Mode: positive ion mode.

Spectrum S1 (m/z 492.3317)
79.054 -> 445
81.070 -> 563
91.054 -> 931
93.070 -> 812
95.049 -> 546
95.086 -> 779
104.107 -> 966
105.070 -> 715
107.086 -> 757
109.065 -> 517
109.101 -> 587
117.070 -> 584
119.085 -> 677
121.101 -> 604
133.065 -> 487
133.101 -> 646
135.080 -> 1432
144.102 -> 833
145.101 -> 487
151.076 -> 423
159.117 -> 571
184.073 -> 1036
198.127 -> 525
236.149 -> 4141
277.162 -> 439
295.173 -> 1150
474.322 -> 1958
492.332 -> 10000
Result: Level 3: LDGTS 18:5 | C28H45NO6 | [M+H]+. It comes off at 9.5 min.
Peaks: 492.332: precursor; 474.322: C28H44NO5+; 236.149: C10H22NO5+; 198.127: C14H16N+; 159.117: C12H15+; 151.076: C9H11O2+; 145.101: C11H13+; 144.102: C7H14NO2+; 135.080: C9H11O+; 133.101: C10H13+; 133.065: C9H9O+; 121.101: C9H13+; 119.085: C9H11+; 117.070: C9H9+; 109.101: C8H13+; 109.065: C7H9O+; 107.086: C8H11+; 105.070: C8H9+; 95.086: C7H11+; 95.049: C6H7O+; 93.070: C7H9+; 91.054: C7H7+; 81.070: C6H9+; 79.054: C6H7+

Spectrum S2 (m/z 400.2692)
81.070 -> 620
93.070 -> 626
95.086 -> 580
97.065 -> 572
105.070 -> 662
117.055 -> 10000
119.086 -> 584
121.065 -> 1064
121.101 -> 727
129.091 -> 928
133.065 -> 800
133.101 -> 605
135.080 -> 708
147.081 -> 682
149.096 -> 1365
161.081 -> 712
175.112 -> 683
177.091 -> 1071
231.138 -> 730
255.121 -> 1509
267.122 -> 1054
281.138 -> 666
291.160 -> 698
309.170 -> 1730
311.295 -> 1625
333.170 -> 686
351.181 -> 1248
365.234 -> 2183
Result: Ion C21H38NO6+, likely [M+NH4]+ of C21H34O6; structure open. Estimated probability 0.92. It comes off at 9.6 min.
Peaks: 177.091: C11H13O2+; 175.112: C12H15O+; 161.081: C7H13O4+; 149.096: C10H13O+; 147.081: C10H11O+; 135.080: C9H11O+; 133.101: C10H13+; 133.065: C9H9O+; 129.091: C7H13O2+; 121.101: C9H13+; 121.065: C8H9O+; 119.086: C9H11+; 117.055: C5H9O3+; 105.070: C8H9+; 97.065: C6H9O+; 95.086: C7H11+; 93.070: C7H9+; 81.070: C6H9+

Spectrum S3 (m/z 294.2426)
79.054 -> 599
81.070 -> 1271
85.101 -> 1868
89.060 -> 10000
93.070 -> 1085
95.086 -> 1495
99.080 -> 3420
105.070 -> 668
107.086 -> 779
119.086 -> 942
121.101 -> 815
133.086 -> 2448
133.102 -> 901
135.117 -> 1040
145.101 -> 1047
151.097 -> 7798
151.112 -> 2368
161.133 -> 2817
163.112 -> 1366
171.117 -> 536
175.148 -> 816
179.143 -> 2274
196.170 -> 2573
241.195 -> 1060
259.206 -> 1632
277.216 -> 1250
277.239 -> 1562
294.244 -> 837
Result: Ion formula C18H32NO2+; adduct and structure open. Estimated probability 0.91. It comes off at 9.9 min.
Peaks: 294.244: precursor; 277.216: C18H29O2+; 259.206: C18H27O+; 241.195: C18H25+; 196.170: C12H22NO+; 179.143: C12H19O+; 175.148: C13H19+; 163.112: C11H15O+; 161.133: C12H17+; 151.112: C10H15O+; 145.101: C11H13+; 135.117: C10H15+; 133.102: C10H13+; 121.101: C9H13+; 119.086: C9H11+; 107.086: C8H11+; 105.070: C8H9+; 99.080: C6H11O+; 95.086: C7H11+; 93.070: C7H9+; 85.101: C6H13+; 81.070: C6H9+; 79.054: C6H7+

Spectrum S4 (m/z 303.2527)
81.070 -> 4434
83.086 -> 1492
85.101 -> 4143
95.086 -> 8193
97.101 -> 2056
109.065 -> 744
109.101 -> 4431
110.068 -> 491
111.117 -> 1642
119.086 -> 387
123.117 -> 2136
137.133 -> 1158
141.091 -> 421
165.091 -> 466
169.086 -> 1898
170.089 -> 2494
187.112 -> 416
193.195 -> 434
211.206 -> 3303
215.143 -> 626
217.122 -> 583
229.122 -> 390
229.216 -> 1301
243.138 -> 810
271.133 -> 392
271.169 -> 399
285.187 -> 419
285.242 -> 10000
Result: [M+H]+ of C17H34O4. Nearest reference: MG 14:0; the fit is partial. It comes off at 9.9 min.
Peaks: 285.242: C17H33O3+; 229.216: C14H29O2+; 211.206: C14H27O+; 193.195: C14H25+; 137.133: C10H17+; 123.117: C9H15+; 111.117: C8H15+; 109.101: C8H13+; 97.101: C7H13+; 95.086: C7H11+; 85.101: C6H13+; 83.086: C6H11+; 81.070: C6H9+

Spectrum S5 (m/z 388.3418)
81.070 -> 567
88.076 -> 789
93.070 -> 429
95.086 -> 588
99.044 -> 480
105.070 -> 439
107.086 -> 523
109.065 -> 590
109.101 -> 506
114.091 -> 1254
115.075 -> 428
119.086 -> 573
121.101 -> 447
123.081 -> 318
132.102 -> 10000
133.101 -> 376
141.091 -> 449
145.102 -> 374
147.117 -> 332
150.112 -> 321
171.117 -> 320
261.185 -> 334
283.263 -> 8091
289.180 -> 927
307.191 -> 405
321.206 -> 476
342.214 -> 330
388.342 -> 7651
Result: Ion C22H46NO4+, likely [M+H]+ of C22H45NO4; structure open. Estimated probability 0.94. It comes off at 10.0 min.
Peaks: 388.342: precursor; 283.263: C18H35O2+; 141.091: C8H13O2+; 132.102: C6H14NO2+; 121.101: C9H13+; 119.086: C9H11+; 115.075: C6H11O2+; 114.091: C6H12NO+; 109.101: C8H13+; 109.065: C7H9O+; 107.086: C8H11+; 105.070: C8H9+; 99.044: C5H7O2+; 95.086: C7H11+; 93.070: C7H9+; 88.076: C4H10NO+; 81.070: C6H9+
Structure candidates for C22H45NO4 [M+H]+, most likely first: 2-[bis(2-hydroxyethyl)amino]ethyl hexadecanoate, CCCCCCCCCCCCCCCC(=O)OCCN(CCO)CCO, p=0.43; something else, p=0.57

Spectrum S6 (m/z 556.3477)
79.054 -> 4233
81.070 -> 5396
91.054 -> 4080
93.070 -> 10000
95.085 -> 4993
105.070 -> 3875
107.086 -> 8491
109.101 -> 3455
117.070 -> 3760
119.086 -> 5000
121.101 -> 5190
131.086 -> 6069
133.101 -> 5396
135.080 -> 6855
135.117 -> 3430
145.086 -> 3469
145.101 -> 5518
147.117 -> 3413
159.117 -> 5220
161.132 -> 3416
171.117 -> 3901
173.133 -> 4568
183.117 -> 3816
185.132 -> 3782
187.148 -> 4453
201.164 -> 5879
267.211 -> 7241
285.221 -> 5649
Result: Ion C29H50NO9+, likely [M+NH4]+ of C29H46O9; structure open. Estimated probability 0.90. It comes off at 10.0 min.
Peaks: 285.221: C20H29O+; 267.211: C20H27+; 201.164: C15H21+; 187.148: C14H19+; 185.132: C14H17+; 183.117: C14H15+; 173.133: C13H17+; 171.117: C13H15+; 161.132: C12H17+; 159.117: C12H15+; 147.117: C11H15+; 145.101: C11H13+; 145.086: C7H13O3+; 135.117: C10H15+; 135.080: C9H11O+; 133.101: C10H13+; 131.086: C10H11+; 121.101: C9H13+; 119.086: C9H11+; 117.070: C9H9+; 109.101: C8H13+; 107.086: C8H11+; 105.070: C8H9+; 95.085: C7H11+; 93.070: C7H9+; 91.054: C7H7+; 81.070: C6H9+; 79.054: C6H7+

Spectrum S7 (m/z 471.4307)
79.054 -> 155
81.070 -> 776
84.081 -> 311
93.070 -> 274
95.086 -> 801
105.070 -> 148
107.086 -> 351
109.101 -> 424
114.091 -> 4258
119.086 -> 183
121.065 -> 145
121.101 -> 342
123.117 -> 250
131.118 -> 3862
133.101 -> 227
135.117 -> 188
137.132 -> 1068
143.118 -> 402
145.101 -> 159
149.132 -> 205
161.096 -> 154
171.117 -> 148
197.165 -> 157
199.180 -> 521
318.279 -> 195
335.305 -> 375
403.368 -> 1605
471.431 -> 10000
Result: Ion C31H55N2O+, likely [M+H]+ of C31H54N2O; structure open. Likely class: Prenol lipids. Estimated probability 0.96. It comes off at 10.0 min.
Peaks: 471.431: precursor; 403.368: C26H47N2O+; 335.305: C21H39N2O+; 318.279: C21H36NO+; 199.180: C11H23N2O+; 149.132: C11H17+; 143.118: C7H15N2O+; 137.132: C10H17+; 135.117: C10H15+; 133.101: C10H13+; 131.118: C6H15N2O+; 123.117: C9H15+; 121.101: C9H13+; 119.086: C9H11+; 114.091: C6H12NO+; 109.101: C8H13+; 107.086: C8H11+; 95.086: C7H11+; 93.070: C7H9+; 84.081: C5H10N+; 81.070: C6H9+
Structure candidates for C31H54N2O [M+H]+, most likely first: CC(=O)NCCCCN(CC=C(C)C)CC=C(C)CCC=C(C)CCC=C(C)CCC=C(C)C (in silico), p=0.10; something else, p=0.90

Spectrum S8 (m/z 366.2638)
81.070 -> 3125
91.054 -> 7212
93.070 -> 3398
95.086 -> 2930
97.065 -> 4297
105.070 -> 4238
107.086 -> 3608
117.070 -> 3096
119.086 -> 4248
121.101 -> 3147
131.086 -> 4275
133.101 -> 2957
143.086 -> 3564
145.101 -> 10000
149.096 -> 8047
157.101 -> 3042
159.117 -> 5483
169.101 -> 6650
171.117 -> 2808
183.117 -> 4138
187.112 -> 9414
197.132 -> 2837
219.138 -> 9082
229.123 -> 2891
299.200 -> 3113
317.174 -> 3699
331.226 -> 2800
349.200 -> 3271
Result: Ion C21H36NO4+, likely [M+NH4]+ of C21H32O4; structure open. Estimated probability 0.94. It comes off at 10.0 min.
Peaks: 331.226: C21H31O3+; 299.200: C20H27O2+; 219.138: C14H19O2+; 197.132: C15H17+; 187.112: C13H15O+; 183.117: C14H15+; 171.117: C13H15+; 169.101: C13H13+; 159.117: C12H15+; 157.101: C12H13+; 149.096: C10H13O+; 145.101: C11H13+; 143.086: C11H11+; 133.101: C10H13+; 131.086: C10H11+; 121.101: C9H13+; 119.086: C9H11+; 117.070: C9H9+; 107.086: C8H11+; 105.070: C8H9+; 97.065: C6H9O+; 95.086: C7H11+; 93.070: C7H9+; 91.054: C7H7+; 81.070: C6H9+

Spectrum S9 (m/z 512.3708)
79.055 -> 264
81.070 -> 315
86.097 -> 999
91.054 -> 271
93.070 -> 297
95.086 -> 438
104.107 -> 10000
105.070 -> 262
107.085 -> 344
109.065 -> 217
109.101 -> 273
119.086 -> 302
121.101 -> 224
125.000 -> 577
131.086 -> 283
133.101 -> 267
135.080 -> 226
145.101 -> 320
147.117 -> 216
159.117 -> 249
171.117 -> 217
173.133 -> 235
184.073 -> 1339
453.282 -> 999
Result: Ion C25H55NO7P+, likely [M+H]+ of C25H54NO7P; structure open. Estimated probability 0.92. It comes off at 10.0 min.
Peaks: 184.073: C5H15NO4P+; 125.000: C2H6O4P+; 104.107: C5H14NO+; 95.086: C7H11+; 86.097: C5H12N+
Structure candidates for C25H54NO7P [M+H]+, most likely first: 1-O-(2-methoxyhexadecyl)-glycerol-3-phosphocholine, CCCCCCCCCCCCCCC(COCC(O)COP(=O)([O-])OCC[N+](C)(C)C)OC, p=0.24; something else, p=0.76

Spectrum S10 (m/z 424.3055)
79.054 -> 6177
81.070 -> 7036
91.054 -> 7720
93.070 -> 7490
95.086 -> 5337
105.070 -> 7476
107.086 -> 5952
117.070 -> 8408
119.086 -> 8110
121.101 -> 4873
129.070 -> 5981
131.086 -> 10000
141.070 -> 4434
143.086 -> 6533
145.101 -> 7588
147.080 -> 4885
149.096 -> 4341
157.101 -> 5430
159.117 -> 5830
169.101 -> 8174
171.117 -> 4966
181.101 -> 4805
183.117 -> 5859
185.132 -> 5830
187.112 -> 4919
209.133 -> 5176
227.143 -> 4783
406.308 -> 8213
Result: Ion C24H42NO5+, likely [M+NH4]+ of C24H38O5; structure open. Estimated probability 0.95. It comes off at 10.1 min.
Peaks: 227.143: C16H19O+; 209.133: C16H17+; 187.112: C13H15O+; 185.132: C14H17+; 183.117: C14H15+; 181.101: C14H13+; 171.117: C13H15+; 169.101: C13H13+; 159.117: C12H15+; 157.101: C12H13+; 149.096: C10H13O+; 147.080: C10H11O+; 145.101: C11H13+; 143.086: C11H11+; 141.070: C11H9+; 131.086: C10H11+; 129.070: C10H9+; 121.101: C9H13+; 119.086: C9H11+; 117.070: C9H9+; 107.086: C8H11+; 105.070: C8H9+; 95.086: C7H11+; 93.070: C7H9+; 91.054: C7H7+; 81.070: C6H9+; 79.054: C6H7+

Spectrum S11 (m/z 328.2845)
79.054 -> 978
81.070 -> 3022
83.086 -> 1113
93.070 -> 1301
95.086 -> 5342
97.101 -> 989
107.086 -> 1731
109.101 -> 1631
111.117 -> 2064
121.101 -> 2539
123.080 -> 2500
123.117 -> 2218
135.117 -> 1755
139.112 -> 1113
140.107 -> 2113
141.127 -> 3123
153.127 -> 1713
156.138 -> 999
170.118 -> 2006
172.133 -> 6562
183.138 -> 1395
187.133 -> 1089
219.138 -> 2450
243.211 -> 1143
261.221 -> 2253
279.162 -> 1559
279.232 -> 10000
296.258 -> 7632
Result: Ion formula C19H38NO3+; adduct and structure open. Estimated probability 1.00. It comes off at 10.1 min.
Peaks: 296.258: C18H34NO2+; 279.232: C18H31O2+; 261.221: C18H29O+; 243.211: C18H27+; 187.133: C10H19O3+; 183.138: C11H19O2+; 172.133: C9H18NO2+; 170.118: C9H16NO2+; 156.138: C9H18NO+; 153.127: C10H17O+; 141.127: C9H17O+; 140.107: C8H14NO+; 139.112: C9H15O+; 135.117: C10H15+; 123.117: C9H15+; 123.080: C8H11O+; 121.101: C9H13+; 111.117: C8H15+; 109.101: C8H13+; 107.086: C8H11+; 97.101: C7H13+; 95.086: C7H11+; 93.070: C7H9+; 83.086: C6H11+; 81.070: C6H9+; 79.054: C6H7+

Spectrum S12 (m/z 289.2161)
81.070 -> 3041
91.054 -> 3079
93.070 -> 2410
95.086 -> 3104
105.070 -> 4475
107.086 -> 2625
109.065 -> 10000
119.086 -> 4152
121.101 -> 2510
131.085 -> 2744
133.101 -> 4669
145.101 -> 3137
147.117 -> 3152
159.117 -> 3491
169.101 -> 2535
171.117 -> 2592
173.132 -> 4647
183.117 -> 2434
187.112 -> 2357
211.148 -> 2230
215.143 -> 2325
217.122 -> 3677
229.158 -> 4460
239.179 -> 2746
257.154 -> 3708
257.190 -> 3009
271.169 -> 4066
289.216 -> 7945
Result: Ion formula C19H29O2+; adduct and structure open. Estimated probability 1.00. It comes off at 10.1 min.
Peaks: 289.216: precursor; 257.190: C18H25O+; 239.179: C18H23+; 229.158: C16H21O+; 217.122: C14H17O2+; 215.143: C15H19O+; 211.148: C16H19+; 187.112: C13H15O+; 173.132: C13H17+; 171.117: C13H15+; 159.117: C12H15+; 147.117: C11H15+; 145.101: C11H13+; 133.101: C10H13+; 131.085: C10H11+; 121.101: C9H13+; 119.086: C9H11+; 109.065: C7H9O+; 107.086: C8H11+; 105.070: C8H9+; 95.086: C7H11+; 93.070: C7H9+; 91.054: C7H7+; 81.070: C6H9+

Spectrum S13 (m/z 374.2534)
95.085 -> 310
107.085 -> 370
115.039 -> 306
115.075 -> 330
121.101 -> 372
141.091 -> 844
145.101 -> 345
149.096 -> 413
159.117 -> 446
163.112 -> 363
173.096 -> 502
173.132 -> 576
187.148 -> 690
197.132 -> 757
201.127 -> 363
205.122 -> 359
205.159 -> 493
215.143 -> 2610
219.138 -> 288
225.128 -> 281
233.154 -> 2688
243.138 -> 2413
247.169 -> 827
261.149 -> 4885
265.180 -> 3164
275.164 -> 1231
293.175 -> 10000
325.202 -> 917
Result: Ion C19H36NO6+, likely [M+NH4]+ of C19H32O6; structure open. Estimated probability 0.99. It comes off at 10.2 min.
Peaks: 325.202: C18H29O5+; 293.175: C17H25O4+; 275.164: C17H23O3+; 265.180: C16H25O3+; 261.149: C16H21O3+; 247.169: C16H23O2+; 243.138: C16H19O2+; 205.159: C14H21O+; 197.132: C15H17+; 187.148: C14H19+; 173.132: C13H17+; 173.096: C12H13O+; 159.117: C12H15+; 149.096: C10H13O+; 141.091: C8H13O2+

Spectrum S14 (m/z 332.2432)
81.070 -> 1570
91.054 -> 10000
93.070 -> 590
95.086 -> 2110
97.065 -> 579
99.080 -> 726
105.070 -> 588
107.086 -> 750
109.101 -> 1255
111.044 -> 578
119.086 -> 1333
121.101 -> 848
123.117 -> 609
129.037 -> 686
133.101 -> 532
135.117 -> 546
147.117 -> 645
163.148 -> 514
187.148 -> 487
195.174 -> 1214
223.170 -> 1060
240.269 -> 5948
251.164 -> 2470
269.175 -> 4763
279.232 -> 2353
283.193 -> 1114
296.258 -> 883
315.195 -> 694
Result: Ion formula C17H34NO5+; adduct and structure open. Estimated probability 0.98. It comes off at 10.2 min.
Peaks: 269.175: C15H25O4+; 251.164: C15H23O3+; 223.170: C14H23O2+; 195.174: C13H23O+; 187.148: C14H19+; 163.148: C12H19+; 147.117: C11H15+; 135.117: C10H15+; 133.101: C10H13+; 123.117: C9H15+; 121.101: C9H13+; 119.086: C9H11+; 111.044: C6H7O2+; 109.101: C8H13+; 107.086: C8H11+; 105.070: C8H9+; 99.080: C6H11O+; 97.065: C6H9O+; 95.086: C7H11+; 93.070: C7H9+; 91.054: C7H7+; 81.070: C6H9+

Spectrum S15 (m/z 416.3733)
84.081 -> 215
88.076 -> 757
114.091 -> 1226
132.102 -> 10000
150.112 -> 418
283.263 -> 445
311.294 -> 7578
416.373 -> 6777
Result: Ion formula C24H50NO4+; adduct and structure open. Estimated probability 1.00. It comes off at 10.3 min.
Peaks: 416.373: precursor; 311.294: C20H39O2+; 283.263: C18H35O2+; 150.112: C6H16NO3+; 132.102: C6H14NO2+; 114.091: C6H12NO+; 88.076: C4H10NO+

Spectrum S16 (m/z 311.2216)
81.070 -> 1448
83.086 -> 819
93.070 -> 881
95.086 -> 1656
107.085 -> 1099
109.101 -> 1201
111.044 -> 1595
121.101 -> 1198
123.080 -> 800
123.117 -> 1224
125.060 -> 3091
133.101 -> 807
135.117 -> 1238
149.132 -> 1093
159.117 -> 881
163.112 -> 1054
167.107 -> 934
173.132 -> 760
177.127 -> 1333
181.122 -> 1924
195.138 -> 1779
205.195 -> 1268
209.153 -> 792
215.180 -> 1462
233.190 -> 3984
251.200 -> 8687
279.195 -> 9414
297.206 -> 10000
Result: Ion formula C18H31O4+; adduct and structure open. Estimated probability 1.00. It comes off at 10.4 min.
Peaks: 297.206: C17H29O4+; 279.195: C17H27O3+; 251.200: C16H27O2+; 233.190: C16H25O+; 215.180: C16H23+; 209.153: C13H21O2+; 205.195: C15H25+; 195.138: C12H19O2+; 181.122: C11H17O2+; 177.127: C12H17O+; 167.107: C10H15O2+; 163.112: C11H15O+; 159.117: C12H15+; 149.132: C11H17+; 135.117: C10H15+; 133.101: C10H13+; 125.060: C7H9O2+; 123.117: C9H15+; 123.080: C8H11O+; 121.101: C9H13+; 111.044: C6H7O2+; 109.101: C8H13+; 107.085: C8H11+; 95.086: C7H11+; 93.070: C7H9+; 83.086: C6H11+; 81.070: C6H9+

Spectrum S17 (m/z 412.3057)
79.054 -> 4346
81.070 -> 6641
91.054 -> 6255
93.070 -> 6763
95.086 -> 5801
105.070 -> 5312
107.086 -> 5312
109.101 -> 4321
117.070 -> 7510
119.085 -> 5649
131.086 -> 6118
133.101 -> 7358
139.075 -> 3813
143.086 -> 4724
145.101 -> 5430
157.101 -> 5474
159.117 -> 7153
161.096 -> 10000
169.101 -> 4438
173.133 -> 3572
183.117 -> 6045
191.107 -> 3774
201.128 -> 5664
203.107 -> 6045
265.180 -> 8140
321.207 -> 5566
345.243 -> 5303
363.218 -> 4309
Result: Ion formula C23H42NO5+; adduct and structure open. Estimated probability 0.97. It comes off at 10.4 min.
Peaks: 345.243: C22H33O3+; 265.180: C16H25O3+; 203.107: C13H15O2+; 201.128: C14H17O+; 191.107: C12H15O2+; 183.117: C14H15+; 173.133: C13H17+; 169.101: C13H13+; 161.096: C11H13O+; 159.117: C12H15+; 157.101: C12H13+; 145.101: C11H13+; 143.086: C11H11+; 139.075: C8H11O2+; 133.101: C10H13+; 131.086: C10H11+; 119.085: C9H11+; 117.070: C9H9+; 109.101: C8H13+; 107.086: C8H11+; 105.070: C8H9+; 95.086: C7H11+; 93.070: C7H9+; 91.054: C7H7+; 81.070: C6H9+; 79.054: C6H7+

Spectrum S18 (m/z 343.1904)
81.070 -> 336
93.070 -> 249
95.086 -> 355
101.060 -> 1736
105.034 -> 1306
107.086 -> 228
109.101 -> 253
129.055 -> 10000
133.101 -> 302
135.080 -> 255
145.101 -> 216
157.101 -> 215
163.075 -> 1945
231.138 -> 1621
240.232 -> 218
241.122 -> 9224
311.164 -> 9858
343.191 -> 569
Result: Ion formula C21H27O4+; adduct and structure open. Estimated probability 1.00. It comes off at 10.4 min.
Peaks: 343.191: precursor; 311.164: C20H23O3+; 241.122: C16H17O2+; 231.138: C15H19O2+; 163.075: C10H11O2+; 129.055: C6H9O3+; 105.034: C7H5O+; 101.060: C5H9O2+

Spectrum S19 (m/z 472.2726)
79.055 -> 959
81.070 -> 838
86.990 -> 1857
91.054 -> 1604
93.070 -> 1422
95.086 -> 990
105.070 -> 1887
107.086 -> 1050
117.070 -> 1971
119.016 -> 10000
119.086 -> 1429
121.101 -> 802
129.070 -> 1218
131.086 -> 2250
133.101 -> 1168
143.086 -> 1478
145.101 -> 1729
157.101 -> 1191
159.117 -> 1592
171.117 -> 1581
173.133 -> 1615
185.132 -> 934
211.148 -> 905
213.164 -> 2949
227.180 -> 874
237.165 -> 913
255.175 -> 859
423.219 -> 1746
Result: Ion formula C24H42NO6S+; adduct and structure open. Estimated probability 0.93. It comes off at 10.4 min.
Peaks: 423.219: C23H35O5S+; 255.175: C18H23O+; 237.165: C18H21+; 227.180: C17H23+; 213.164: C16H21+; 211.148: C16H19+; 185.132: C14H17+; 173.133: C13H17+; 171.117: C13H15+; 159.117: C12H15+; 157.101: C12H13+; 145.101: C11H13+; 143.086: C11H11+; 133.101: C10H13+; 131.086: C10H11+; 129.070: C10H9+; 121.101: C9H13+; 119.086: C9H11+; 119.016: C4H7O2S+; 117.070: C9H9+; 107.086: C8H11+; 105.070: C8H9+; 95.086: C7H11+; 93.070: C7H9+; 91.054: C7H7+; 86.990: C3H3OS+; 81.070: C6H9+; 79.055: C6H7+

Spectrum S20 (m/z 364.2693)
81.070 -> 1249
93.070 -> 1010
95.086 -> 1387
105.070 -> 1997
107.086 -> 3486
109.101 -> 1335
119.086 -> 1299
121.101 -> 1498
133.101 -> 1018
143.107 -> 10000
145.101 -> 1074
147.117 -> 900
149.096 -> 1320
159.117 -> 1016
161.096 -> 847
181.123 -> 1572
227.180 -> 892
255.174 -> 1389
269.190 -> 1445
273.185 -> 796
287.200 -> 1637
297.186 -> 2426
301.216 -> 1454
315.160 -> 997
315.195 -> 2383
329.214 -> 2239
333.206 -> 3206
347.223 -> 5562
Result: Ion C18H38NO6+, likely [M+NH4]+ of C18H34O6; structure open. Estimated probability 0.93. It comes off at 10.4 min.
Peaks: 181.123: C11H17O2+; 161.096: C11H13O+; 159.117: C12H15+; 149.096: C10H13O+; 147.117: C11H15+; 145.101: C11H13+; 143.107: C8H15O2+; 133.101: C10H13+; 121.101: C9H13+; 119.086: C9H11+; 109.101: C8H13+; 107.086: C8H11+; 105.070: C8H9+; 95.086: C7H11+; 93.070: C7H9+; 81.070: C6H9+

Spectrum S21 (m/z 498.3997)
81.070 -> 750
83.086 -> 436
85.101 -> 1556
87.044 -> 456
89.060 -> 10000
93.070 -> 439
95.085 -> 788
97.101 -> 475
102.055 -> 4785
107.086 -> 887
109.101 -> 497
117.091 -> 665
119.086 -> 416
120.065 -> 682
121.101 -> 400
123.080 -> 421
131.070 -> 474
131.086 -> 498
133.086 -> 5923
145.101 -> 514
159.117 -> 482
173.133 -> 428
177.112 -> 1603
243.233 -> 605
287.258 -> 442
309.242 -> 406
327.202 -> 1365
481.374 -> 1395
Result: Ion formula C25H56NO8+; adduct and structure open. Likely class: Organooxygen compounds. Estimated probability 1.00. It comes off at 10.5 min.
Peaks: 481.374: C25H53O8+; 327.202: C14H31O8+; 177.112: C8H17O4+; 173.133: C13H17+; 159.117: C12H15+; 145.101: C11H13+; 133.086: C6H13O3+; 131.086: C10H11+; 131.070: C6H11O3+; 123.080: C8H11O+; 121.101: C9H13+; 119.086: C9H11+; 117.091: C6H13O2+; 109.101: C8H13+; 107.086: C8H11+; 97.101: C7H13+; 95.085: C7H11+; 93.070: C7H9+; 89.060: C4H9O2+; 87.044: C4H7O2+; 85.101: C6H13+; 83.086: C6H11+; 81.070: C6H9+

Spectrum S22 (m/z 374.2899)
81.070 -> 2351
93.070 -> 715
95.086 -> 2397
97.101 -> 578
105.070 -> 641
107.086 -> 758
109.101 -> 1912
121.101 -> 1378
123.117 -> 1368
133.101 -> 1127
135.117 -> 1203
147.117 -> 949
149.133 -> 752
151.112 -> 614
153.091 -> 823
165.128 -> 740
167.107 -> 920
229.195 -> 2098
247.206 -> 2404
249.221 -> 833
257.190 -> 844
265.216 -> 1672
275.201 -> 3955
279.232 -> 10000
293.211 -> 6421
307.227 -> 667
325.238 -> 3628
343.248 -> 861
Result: Ion formula C20H40NO5+; adduct and structure open. Estimated probability 1.00. It comes off at 10.5 min.
Peaks: 343.248: C19H35O5+; 325.238: C19H33O4+; 307.227: C19H31O3+; 293.211: C18H29O3+; 279.232: C18H31O2+; 275.201: C18H27O2+; 265.216: C17H29O2+; 257.190: C18H25O+; 249.221: C17H29O+; 247.206: C17H27O+; 229.195: C17H25+; 167.107: C10H15O2+; 165.128: C11H17O+; 153.091: C9H13O2+; 151.112: C10H15O+; 149.133: C11H17+; 147.117: C11H15+; 135.117: C10H15+; 133.101: C10H13+; 123.117: C9H15+; 121.101: C9H13+; 109.101: C8H13+; 107.086: C8H11+; 105.070: C8H9+; 97.101: C7H13+; 95.086: C7H11+; 93.070: C7H9+; 81.070: C6H9+

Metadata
Source given for the study: Ocean Environmental Samples
Instrument: Q Exactive
Sample: method: Q Exactive LC-MS
Project: 220420 PlumesBlooms EnvMetabOrbi
